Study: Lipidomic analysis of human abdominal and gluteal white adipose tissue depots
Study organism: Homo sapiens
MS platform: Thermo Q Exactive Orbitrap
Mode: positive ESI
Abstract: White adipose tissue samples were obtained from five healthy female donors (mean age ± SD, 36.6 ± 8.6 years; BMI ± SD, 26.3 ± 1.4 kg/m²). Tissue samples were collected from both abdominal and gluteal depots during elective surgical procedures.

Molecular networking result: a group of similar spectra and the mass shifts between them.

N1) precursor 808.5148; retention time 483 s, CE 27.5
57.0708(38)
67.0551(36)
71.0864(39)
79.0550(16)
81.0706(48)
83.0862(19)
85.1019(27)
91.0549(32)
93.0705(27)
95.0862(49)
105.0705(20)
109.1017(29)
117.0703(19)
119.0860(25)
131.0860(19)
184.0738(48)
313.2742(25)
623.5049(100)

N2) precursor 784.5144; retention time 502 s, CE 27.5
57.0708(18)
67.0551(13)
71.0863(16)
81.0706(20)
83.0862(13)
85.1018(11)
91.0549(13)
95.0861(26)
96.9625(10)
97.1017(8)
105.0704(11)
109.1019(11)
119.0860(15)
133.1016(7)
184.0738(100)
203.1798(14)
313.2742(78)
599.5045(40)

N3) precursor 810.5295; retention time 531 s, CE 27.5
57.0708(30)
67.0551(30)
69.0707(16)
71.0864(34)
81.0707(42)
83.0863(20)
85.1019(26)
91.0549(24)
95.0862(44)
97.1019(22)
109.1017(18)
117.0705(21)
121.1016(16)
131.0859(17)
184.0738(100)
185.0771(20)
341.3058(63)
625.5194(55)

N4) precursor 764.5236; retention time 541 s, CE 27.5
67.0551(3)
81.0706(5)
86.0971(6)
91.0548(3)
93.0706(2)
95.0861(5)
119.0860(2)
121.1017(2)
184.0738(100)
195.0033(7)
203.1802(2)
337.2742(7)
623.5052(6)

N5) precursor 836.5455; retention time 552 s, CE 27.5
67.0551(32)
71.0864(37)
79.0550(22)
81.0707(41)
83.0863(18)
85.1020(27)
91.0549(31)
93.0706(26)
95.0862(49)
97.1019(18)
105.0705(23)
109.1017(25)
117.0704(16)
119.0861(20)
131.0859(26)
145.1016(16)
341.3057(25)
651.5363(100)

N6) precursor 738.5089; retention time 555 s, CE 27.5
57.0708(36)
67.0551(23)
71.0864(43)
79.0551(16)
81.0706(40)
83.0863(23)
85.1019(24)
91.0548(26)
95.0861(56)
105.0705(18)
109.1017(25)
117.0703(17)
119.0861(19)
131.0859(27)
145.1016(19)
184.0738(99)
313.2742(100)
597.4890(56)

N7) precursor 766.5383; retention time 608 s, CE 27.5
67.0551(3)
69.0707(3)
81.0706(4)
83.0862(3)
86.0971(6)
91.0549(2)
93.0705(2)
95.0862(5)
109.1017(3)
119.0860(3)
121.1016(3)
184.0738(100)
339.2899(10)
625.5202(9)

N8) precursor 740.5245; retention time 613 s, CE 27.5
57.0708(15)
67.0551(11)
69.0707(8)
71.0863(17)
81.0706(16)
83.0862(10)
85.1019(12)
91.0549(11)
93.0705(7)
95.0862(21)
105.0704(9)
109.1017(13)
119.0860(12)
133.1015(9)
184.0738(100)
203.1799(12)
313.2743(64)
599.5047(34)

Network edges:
N8 to N2: +43.9899, +CO2
N2 to N1: +24.0004, +C2
N6 to N2: +46.0054, +CH2O2
N8 to N7: +26.0138, +C2H2
N1 to N5: +28.0307, +C2H4
N1 to N3: +2.0147, +H2
N4 to N7: +2.0146, +H2

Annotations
N2: Main product ions: 599.5045 C39H67O4+, 313.2742 C19H37O3+, 184.0738 C5H15NO4P+. [M+H]+ of PS 36:4, C42H74NO10P. (p = 0.96)
N8: Fragment formulas: 599.5047 C39H67O4+, 313.2743 C19H37O3+, 184.0738 C5H15NO4P+. Composition C41H75NO8P+; not identified further. Class: Glycerophospholipids. (p = 1.00)
N1: Level 3: PS 38:6 | C44H74NO10P | [M+H]+.
N6: Assigned ions: 313.2742 C19H37O3+, 184.0738 C5H15NO4P+, 95.0861 C7H11+, 71.0864 C5H11+. Composition C41H73NO8P+; not identified further. Class: Glycerophospholipids. (p = 1.00)
N7: Composition C43H77NO8P+; not identified further. Class: Glycerophospholipids.
N5: phosphatidylserine; PS 40:6; C46H78NO10P; [M+H]+.
N3: Peaks explained: 341.3058 C21H41O3+, 184.0738 C5H15NO4P+, 95.0862 C7H11+, 81.0707 C6H9+, 71.0864 C5H11+, 57.0708 C4H9+. C44H77NO10P+; most likely C44H76NO10P as [M+H]+. No structure assigned. Class: Glycerophospholipids. (p = 0.99)
N4: Main product ions: 337.2742 C21H37O3+, 184.0738 C5H15NO4P+. Composition C43H75NO8P+; not identified further. Class: Glycerophospholipids. (p = 0.99)
